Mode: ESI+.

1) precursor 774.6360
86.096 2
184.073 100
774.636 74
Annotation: Likely formula C44H88NO7P ([M+H]+, ion C44H89NO7P+). Class: Glycerophospholipids. Estimated probability 0.95. RT 16.0 min.
Fragment ions: 184.073 = C5H15NO4P+; 774.636 = C44H89NO7P+ (precursor)

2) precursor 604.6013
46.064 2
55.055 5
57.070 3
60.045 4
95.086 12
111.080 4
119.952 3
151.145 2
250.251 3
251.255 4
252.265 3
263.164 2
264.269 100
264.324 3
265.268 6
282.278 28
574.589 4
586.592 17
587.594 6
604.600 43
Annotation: Fragments are those of a ceramide. Mass fits Cer 18:1;O2/22:0, C40H79NO3, as [M+H-H2O]+. RT 16.4 min.
Fragment ions: 55.055 = C4H7+; 111.080 = C7H11O+; 264.269 = C18H34N+; 282.278 = C18H36NO+; 586.592 = C40H76NO+ (loss of H2O); 604.600 = C40H78NO2+ (precursor)

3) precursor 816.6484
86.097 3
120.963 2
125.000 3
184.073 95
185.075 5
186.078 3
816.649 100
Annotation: Lipid: PC 38:1 (C46H90NO8P, [M+H]+). RT 16.4 min.
Fragment ions: 184.073 = C5H15NO4P+; 816.649 = C46H91NO8P+ (precursor)

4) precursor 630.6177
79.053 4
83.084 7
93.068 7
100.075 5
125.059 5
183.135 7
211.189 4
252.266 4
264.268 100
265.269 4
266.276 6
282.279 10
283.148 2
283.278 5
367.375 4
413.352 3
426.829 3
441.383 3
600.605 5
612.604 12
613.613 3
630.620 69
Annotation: The ion is C42H80NO2+. Class: Sphingolipids. Estimated probability 1.00. RT 16.6 min.
Fragment ions: 83.084 = C6H11+; 100.075 = C5H10NO+; 125.059 = C7H9O2+; 264.268 = C18H34N+; 282.279 = C18H36NO+; 600.605 = C41H78NO+ (loss of CH2O); 612.604 = C42H78NO+ (loss of H2O); 630.620 = C42H80NO2+ (precursor)

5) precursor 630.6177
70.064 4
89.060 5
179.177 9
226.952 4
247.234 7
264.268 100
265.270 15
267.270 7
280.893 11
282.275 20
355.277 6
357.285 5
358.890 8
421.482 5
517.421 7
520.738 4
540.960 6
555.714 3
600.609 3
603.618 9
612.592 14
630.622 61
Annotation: No annotation. RT 16.6 min.

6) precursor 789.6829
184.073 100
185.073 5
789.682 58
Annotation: Lipid: SM 40:0;O2 (C45H93N2O6P, [M+H]+). RT 16.7 min.
Fragment ions: 184.073 = C5H15NO4P+; 789.682 = C45H94N2O6P+ (precursor)

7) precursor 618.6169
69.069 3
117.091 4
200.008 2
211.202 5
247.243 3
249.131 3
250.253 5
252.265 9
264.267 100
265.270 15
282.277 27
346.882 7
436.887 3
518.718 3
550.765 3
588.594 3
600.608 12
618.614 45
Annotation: [M+H-H2O]+ of Cer 18:1;O2/23:0, C41H81NO3 (rule-based lipid annotation). RT 17.2 min.
Fragment ions: 250.253 = C17H32N+; 264.267 = C18H34N+; 600.608 = C41H78NO+ (loss of H2O); 618.614 = C41H80NO2+ (precursor)

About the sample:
Source: Homo sapiens
Instrument: 6545 Q-TOF LC/MS
Method: reversed-phase LC
Dose: 5 uL injection
Data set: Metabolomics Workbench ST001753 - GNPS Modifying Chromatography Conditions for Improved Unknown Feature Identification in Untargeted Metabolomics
